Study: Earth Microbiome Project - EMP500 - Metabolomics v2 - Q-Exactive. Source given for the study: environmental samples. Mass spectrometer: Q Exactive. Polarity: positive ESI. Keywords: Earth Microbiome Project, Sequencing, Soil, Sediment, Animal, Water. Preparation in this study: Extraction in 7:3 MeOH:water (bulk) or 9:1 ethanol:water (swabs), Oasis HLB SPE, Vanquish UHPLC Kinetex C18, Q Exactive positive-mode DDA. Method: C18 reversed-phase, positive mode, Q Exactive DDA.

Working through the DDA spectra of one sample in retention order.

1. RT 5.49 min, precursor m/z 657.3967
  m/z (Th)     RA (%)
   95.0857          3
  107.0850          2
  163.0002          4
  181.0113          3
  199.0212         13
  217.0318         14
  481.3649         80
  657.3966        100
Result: Likely formula C36H58O9 ([M+Na]+, ion C36H58NaO9+).
Peak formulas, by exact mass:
- 163.0002 C6H4NaO4+
- 199.0212 C6H8NaO6+
- 217.0318 C6H10NaO7+
- 481.3649 C30H50NaO3+
- 657.3966 C36H58NaO9+ precursor

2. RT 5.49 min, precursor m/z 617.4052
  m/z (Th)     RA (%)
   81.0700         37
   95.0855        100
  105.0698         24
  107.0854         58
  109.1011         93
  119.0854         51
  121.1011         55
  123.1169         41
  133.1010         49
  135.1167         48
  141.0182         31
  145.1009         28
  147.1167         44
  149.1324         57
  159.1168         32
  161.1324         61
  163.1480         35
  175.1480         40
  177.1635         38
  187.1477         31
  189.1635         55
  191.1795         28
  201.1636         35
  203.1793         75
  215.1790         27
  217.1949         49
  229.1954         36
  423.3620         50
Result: Level 3: related to the [M+H]+ ion of a known compound, CC(=O)OCC1(C)C(OC(C)=O)CCC2(C)CC3CCC4C(=CC(=O)C5C(C)(C)C(OC(C)=O)CCC45C)CC3(C)CC21, with +H2O (+18.0106 Da). That gives C36H57O8+. Most simply water added: a hydrated form, or a less dehydrated ion of the same compound, position undetermined.
Peak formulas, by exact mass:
- 81.0700 C6H9+
- 95.0855 C7H11+
- 105.0698 C8H9+
- 107.0854 C8H11+
- 109.1011 C8H13+
- 119.0854 C9H11+
- 123.1169 C9H15+
- 133.1010 C10H13+
- 135.1167 C10H15+
- 141.0182 C6H5O4+
- 145.1009 C11H13+
- 147.1167 C11H15+
- 149.1324 C11H17+
- 159.1168 C12H15+
- 161.1324 C12H17+
- 163.1480 C12H19+
- 175.1480 C13H19+
- 177.1635 C13H21+
- 187.1477 C14H19+
- 189.1635 C14H21+
- 191.1795 C14H23+
- 201.1636 C15H21+
- 203.1793 C15H23+
- 215.1790 C16H23+
- 217.1949 C16H25+
- 229.1954 C17H25+
- 423.3620 C30H47O+

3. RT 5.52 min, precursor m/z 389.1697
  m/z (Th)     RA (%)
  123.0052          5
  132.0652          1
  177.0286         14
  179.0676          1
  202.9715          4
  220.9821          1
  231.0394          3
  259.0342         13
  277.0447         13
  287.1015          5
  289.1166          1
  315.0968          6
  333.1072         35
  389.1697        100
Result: Likely formula C16H31O7P ([M+Na]+, ion C16H31NaO7P+). Class: Organic phosphonic acids and derivatives.
Peak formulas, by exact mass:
- 123.0052 C4H4NaO3+
- 177.0286 C4H11NaO4P+
- 179.0676 C8H12NaO3+
- 202.9715 C4H5NaO6P+
- 231.0394 C7H13NaO5P+
- 259.0342 C8H13NaO6P+
- 277.0447 C8H15NaO7P+
- 287.1015 C11H21NaO5P+
- 315.0968 C12H21NaO6P+ (loss of C4H10O)
- 333.1072 C12H23NaO7P+ (loss of C4H8)
- 389.1697 C16H31NaO7P+ precursor

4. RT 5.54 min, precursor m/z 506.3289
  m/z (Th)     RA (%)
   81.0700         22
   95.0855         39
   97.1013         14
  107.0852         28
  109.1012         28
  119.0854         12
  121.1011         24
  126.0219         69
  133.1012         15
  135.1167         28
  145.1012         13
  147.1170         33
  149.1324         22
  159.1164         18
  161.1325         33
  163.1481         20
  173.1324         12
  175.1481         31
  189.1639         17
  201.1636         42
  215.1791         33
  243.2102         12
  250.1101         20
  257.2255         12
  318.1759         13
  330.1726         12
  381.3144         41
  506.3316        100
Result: Level 3: related to the [M+H-2H2O]+ ion of Taurochenodeoxycholic acid, CC(CCC(=O)NCCS(=O)(=O)O)C1CCC2C3C(O)CC4CC(O)CCC4(C)C3CCC12C, with +C3H6 (+42.0470 Da). Ion formula C29H48NO4S+. The scaffold is a hypothesis.
Peak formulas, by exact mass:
- 81.0700 C6H9+
- 95.0855 C7H11+
- 97.1013 C7H13+
- 107.0852 C8H11+
- 109.1012 C8H13+
- 119.0854 C9H11+
- 126.0219 C2H8NO3S+
- 133.1012 C10H13+
- 135.1167 C10H15+
- 145.1012 C11H13+
- 147.1170 C11H15+
- 149.1324 C11H17+
- 159.1164 C12H15+
- 161.1325 C12H17+
- 163.1481 C12H19+
- 173.1324 C13H17+
- 175.1481 C13H19+
- 189.1639 C14H21+
- 201.1636 C15H21+
- 215.1791 C16H23+
- 243.2102 C18H27+
- 250.1101 C10H20NO4S+
- 257.2255 C19H29+
- 506.3316 C29H48NO4S+ precursor

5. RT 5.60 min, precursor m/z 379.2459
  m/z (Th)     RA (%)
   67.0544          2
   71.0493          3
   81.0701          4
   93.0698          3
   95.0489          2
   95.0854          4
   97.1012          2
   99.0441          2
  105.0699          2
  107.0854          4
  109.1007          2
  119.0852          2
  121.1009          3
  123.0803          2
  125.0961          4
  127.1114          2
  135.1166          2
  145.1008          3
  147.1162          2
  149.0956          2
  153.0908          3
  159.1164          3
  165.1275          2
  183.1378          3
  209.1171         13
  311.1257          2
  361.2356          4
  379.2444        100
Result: The ion is C20H36NaO5+. This ion alone may not settle the call.
Peak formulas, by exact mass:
- 67.0544 C5H7+
- 71.0493 C4H7O+
- 81.0701 C6H9+
- 93.0698 C7H9+
- 95.0489 C6H7O+
- 95.0854 C7H11+
- 97.1012 C7H13+
- 99.0441 C5H7O2+
- 105.0699 C8H9+
- 107.0854 C8H11+
- 109.1007 C8H13+
- 119.0852 C9H11+
- 123.0803 C8H11O+
- 125.0961 C8H13O+
- 127.1114 C8H15O+
- 135.1166 C10H15+
- 145.1008 C11H13+
- 147.1162 C11H15+
- 149.0956 C10H13O+
- 153.0908 C9H13O2+
- 159.1164 C12H15+
- 165.1275 C11H17O+
- 183.1378 C11H19O2+
- 209.1171 C12H17O3+
- 361.2356 C20H34NaO4+ (loss of H2O)
- 379.2444 C20H36NaO5+ precursor

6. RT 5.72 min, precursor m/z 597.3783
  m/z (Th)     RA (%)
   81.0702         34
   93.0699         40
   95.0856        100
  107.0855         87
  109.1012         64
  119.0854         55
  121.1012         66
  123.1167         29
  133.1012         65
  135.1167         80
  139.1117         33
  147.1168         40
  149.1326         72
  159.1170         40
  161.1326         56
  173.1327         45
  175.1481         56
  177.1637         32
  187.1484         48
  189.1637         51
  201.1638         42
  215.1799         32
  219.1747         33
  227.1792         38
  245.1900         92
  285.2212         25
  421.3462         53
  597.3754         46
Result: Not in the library, but it fragments like a known compound (CC(=O)OCC1(C)C(OC(C)=O)CCC2(C)CC3CCC4=C(CC(=O)C5C4(C)CCC(OC(C)=O)C5(C)C)CC3(C)CC21) offset by -2.0157 = -H2. Ion C36H53O7+, neutral C36H52O7. Likely change: two fewer hydrogens (one more ring or double bond). The scaffold is a hypothesis.
Peak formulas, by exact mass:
- 81.0702 C6H9+
- 93.0699 C7H9+
- 95.0856 C7H11+
- 107.0855 C8H11+
- 109.1012 C8H13+
- 119.0854 C9H11+
- 123.1167 C9H15+
- 133.1012 C10H13+
- 135.1167 C10H15+
- 147.1168 C11H15+
- 149.1326 C11H17+
- 159.1170 C12H15+
- 161.1326 C12H17+
- 173.1327 C13H17+
- 175.1481 C13H19+
- 177.1637 C13H21+
- 187.1484 C14H19+
- 189.1637 C14H21+
- 201.1638 C15H21+
- 215.1799 C16H23+
- 219.1747 C15H23O+
- 227.1792 C17H23+
- 245.1900 C17H25O+
- 421.3462 C30H45O+
- 597.3754 C36H53O7+ precursor

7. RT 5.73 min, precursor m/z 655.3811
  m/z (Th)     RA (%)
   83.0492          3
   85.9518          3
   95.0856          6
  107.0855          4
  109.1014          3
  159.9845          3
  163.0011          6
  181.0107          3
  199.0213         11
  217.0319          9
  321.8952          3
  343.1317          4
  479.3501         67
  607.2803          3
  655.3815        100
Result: Likely formula C36H56O9 ([M+Na]+, ion C36H56NaO9+).
Possible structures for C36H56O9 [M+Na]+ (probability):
- 0.15 Cloversaponin I, CC1(C)CC(=O)C2(C)CCC3(C)C(=CCC4C5(C)CCC(OC6OC(C(=O)O)C(O)C(O)C6O)C(C)(CO)C5CCC43C)C2C1
- 0.85 not listed
Peak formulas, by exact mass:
- 83.0492 C5H7O+
- 95.0856 C7H11+
- 107.0855 C8H11+
- 109.1014 C8H13+
- 163.0011 C6H4NaO4+
- 181.0107 C6H6NaO5+
- 199.0213 C6H8NaO6+
- 217.0319 C6H10NaO7+
- 479.3501 C30H48NaO3+
- 655.3815 C36H56NaO9+ precursor

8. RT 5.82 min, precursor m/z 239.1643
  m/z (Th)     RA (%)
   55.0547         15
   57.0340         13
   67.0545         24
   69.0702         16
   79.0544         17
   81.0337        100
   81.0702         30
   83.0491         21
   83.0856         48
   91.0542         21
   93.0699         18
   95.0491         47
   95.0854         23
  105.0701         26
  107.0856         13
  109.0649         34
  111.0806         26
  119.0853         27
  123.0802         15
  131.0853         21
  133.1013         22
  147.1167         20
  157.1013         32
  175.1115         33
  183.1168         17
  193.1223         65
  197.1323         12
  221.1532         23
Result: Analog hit: FA 18:3;O | [M+H]+ | delta -56.0626 | -C4H8. So [M+H]+ of C14H22O3. The scaffold is a hypothesis.
Peak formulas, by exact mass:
- 55.0547 C4H7+
- 67.0545 C5H7+
- 69.0702 C5H9+
- 79.0544 C6H7+
- 81.0337 C5H5O+
- 81.0702 C6H9+
- 83.0491 C5H7O+
- 83.0856 C6H11+
- 91.0542 C7H7+
- 93.0699 C7H9+
- 95.0491 C6H7O+
- 95.0854 C7H11+
- 105.0701 C8H9+
- 107.0856 C8H11+
- 109.0649 C7H9O+
- 111.0806 C7H11O+
- 119.0853 C9H11+
- 123.0802 C8H11O+
- 131.0853 C10H11+
- 133.1013 C10H13+
- 147.1167 C11H15+ (loss of C3H8O3)
- 157.1013 C12H13+ (loss of C2H10O3)
- 175.1115 C12H15O+ (loss of C2H8O2)
- 221.1532 C14H21O2+ (loss of H2O)

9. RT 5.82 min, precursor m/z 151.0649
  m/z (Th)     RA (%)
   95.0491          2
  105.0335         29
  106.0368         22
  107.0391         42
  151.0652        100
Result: Unknown.

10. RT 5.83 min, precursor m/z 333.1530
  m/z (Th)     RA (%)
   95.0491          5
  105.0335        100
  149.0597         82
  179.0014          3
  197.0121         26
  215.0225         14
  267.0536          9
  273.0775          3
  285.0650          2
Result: No confident match or formula.

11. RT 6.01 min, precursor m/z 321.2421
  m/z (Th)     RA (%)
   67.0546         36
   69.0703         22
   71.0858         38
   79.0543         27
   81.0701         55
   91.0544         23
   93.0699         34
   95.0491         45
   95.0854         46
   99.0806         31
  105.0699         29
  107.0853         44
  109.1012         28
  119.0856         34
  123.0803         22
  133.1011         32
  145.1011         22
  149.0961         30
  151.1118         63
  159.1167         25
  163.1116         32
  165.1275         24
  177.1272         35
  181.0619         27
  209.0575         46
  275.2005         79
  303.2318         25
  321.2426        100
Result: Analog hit: FA 18:3;O2 | [M+H-H2O]+ | delta +28.0313 | +C2H4. That gives C20H33O3+. The scaffold is a hypothesis.
Peak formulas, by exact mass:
- 67.0546 C5H7+
- 69.0703 C5H9+
- 71.0858 C5H11+
- 79.0543 C6H7+
- 81.0701 C6H9+
- 91.0544 C7H7+
- 93.0699 C7H9+
- 95.0491 C6H7O+
- 95.0854 C7H11+
- 99.0806 C6H11O+
- 105.0699 C8H9+
- 107.0853 C8H11+
- 109.1012 C8H13+
- 119.0856 C9H11+
- 123.0803 C8H11O+
- 133.1011 C10H13+
- 145.1011 C11H13+
- 149.0961 C10H13O+
- 151.1118 C10H15O+
- 159.1167 C12H15+
- 163.1116 C11H15O+
- 165.1275 C11H17O+
- 177.1272 C12H17O+
- 275.2005 C18H27O2+ (loss of C2H6O)
- 303.2318 C20H31O2+ (loss of H2O)
- 321.2426 C20H33O3+ precursor

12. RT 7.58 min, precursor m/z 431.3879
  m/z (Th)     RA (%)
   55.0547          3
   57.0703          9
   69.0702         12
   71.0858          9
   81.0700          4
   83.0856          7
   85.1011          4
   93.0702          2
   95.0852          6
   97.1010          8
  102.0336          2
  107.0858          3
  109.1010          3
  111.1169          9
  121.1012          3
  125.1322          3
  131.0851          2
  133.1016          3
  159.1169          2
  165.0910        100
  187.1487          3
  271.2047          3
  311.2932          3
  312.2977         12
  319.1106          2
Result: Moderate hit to alpha-Tocopherol, Cc1c(C)c2c(c(C)c1O)CCC(C)(CCCC(C)CCCC(C)CCCC(C)C)O2; C29H50O2 as [M+H]+. The formula is firmer than the structure. Branching and double-bond position are not determined by this spectrum. Belongs to Lipids and lipid-like molecules / Prenol lipids.
Peak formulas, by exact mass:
- 57.0703 C4H9+
- 71.0858 C5H11+
- 83.0856 C6H11+
- 97.1010 C7H13+
- 111.1169 C8H15+
- 125.1322 C9H17+
- 165.0910 C10H13O2+

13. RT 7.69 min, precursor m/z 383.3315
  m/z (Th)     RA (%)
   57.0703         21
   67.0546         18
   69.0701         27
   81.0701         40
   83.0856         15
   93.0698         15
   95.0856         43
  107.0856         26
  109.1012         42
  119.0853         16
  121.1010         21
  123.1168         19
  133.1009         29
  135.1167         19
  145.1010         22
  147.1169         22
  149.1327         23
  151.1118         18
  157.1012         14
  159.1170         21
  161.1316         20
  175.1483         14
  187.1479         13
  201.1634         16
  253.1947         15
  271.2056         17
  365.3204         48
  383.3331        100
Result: Not annotated.

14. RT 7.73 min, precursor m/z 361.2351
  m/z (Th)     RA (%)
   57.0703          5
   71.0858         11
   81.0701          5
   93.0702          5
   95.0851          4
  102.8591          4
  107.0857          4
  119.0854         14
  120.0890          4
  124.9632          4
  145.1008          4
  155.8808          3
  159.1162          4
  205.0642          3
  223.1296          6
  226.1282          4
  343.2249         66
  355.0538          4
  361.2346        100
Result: Likely formula C20H34O4 ([M+Na]+, ion C20H34NaO4+).
Peak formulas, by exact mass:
- 57.0703 C4H9+
- 71.0858 C5H11+
- 81.0701 C6H9+
- 93.0702 C7H9+
- 95.0851 C7H11+
- 107.0857 C8H11+
- 119.0854 C9H11+
- 145.1008 C11H13+
- 159.1162 C12H15+
- 223.1296 C11H20NaO3+
- 343.2249 C20H32NaO3+ (loss of H2O)
- 361.2346 C20H34NaO4+ precursor

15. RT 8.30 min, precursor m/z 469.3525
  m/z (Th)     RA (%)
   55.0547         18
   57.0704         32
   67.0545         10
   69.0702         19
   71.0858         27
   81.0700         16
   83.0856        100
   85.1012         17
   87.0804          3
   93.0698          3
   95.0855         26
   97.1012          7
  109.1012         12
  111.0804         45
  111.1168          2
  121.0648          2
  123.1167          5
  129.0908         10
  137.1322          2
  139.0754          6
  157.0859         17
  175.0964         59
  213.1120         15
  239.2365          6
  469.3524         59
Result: Best ion formula, uncertain: C27H49O6+.
Peak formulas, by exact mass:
- 55.0547 C4H7+
- 57.0704 C4H9+
- 67.0545 C5H7+
- 69.0702 C5H9+
- 71.0858 C5H11+
- 81.0700 C6H9+
- 83.0856 C6H11+
- 85.1012 C6H13+
- 95.0855 C7H11+
- 97.1012 C7H13+
- 109.1012 C8H13+
- 111.0804 C7H11O+
- 123.1167 C9H15+
- 129.0908 C7H13O2+
- 139.0754 C8H11O2+
- 157.0859 C8H13O3+
- 175.0964 C8H15O4+
- 213.1120 C11H17O4+
- 239.2365 C16H31O+
- 469.3524 C27H49O6+ precursor

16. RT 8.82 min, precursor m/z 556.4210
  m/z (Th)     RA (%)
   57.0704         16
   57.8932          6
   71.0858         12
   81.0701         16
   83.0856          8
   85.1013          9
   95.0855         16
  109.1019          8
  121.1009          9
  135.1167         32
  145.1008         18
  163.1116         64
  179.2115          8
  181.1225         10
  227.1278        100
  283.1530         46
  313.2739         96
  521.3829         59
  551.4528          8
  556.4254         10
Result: Likely formula C31H54O7 ([M+NH4]+, ion C31H58NO7+). Class: Glycerolipids.
Peak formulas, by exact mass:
- 57.0704 C4H9+
- 71.0858 C5H11+
- 81.0701 C6H9+
- 83.0856 C6H11+
- 85.1013 C6H13+
- 95.0855 C7H11+
- 109.1019 C8H13+
- 135.1167 C10H15+
- 145.1008 C11H13+
- 163.1116 C11H15O+
- 181.1225 C11H17O2+
- 227.1278 C12H19O4+
- 283.1530 C15H23O5+
- 313.2739 C19H37O3+
- 521.3829 C31H53O6+ (loss of H2O + NH3)
- 556.4254 C31H58NO7+ precursor

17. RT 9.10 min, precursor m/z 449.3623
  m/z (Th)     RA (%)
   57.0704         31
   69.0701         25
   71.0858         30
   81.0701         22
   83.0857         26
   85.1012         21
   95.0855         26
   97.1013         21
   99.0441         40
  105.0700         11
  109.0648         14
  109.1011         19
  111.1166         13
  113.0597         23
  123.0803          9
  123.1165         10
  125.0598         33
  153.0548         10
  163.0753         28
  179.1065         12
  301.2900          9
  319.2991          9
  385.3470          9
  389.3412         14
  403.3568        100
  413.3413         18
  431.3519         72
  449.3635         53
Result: The ion is C28H49O4+.
Peak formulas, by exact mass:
- 57.0704 C4H9+
- 69.0701 C5H9+
- 71.0858 C5H11+
- 81.0701 C6H9+
- 83.0857 C6H11+
- 85.1012 C6H13+
- 95.0855 C7H11+
- 97.1013 C7H13+
- 99.0441 C5H7O2+
- 105.0700 C8H9+
- 109.0648 C7H9O+
- 109.1011 C8H13+
- 111.1166 C8H15+
- 113.0597 C6H9O2+
- 123.0803 C8H11O+
- 123.1165 C9H15+
- 125.0598 C7H9O2+
- 153.0548 C8H9O3+
- 163.0753 C10H11O2+
- 179.1065 C11H15O2+
- 319.2991 C22H39O+
- 385.3470 C27H45O+ (loss of CH2O2 + H2O)
- 389.3412 C26H45O2+ (loss of C2H4O2)
- 403.3568 C27H47O2+ (loss of CH2O2)
- 413.3413 C28H45O2+ (loss of 2 H2O)
- 431.3519 C28H47O3+ (loss of H2O)
- 449.3635 C28H49O4+ precursor

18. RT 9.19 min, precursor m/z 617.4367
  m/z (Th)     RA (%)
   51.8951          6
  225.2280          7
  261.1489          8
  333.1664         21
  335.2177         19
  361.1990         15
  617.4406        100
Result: No confident match or formula.

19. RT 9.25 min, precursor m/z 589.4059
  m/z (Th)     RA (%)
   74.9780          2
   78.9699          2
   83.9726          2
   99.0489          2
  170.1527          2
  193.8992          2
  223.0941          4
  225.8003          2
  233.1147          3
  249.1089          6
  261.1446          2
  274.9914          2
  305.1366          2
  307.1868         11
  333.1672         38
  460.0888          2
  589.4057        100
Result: Not annotated.

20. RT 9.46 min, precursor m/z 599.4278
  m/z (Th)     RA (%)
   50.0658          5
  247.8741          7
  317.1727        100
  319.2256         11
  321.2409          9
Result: The ion is C35H60NaO6+.
Peak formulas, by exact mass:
- 317.1727 C17H26NaO4+
- 321.2409 C18H34NaO3+
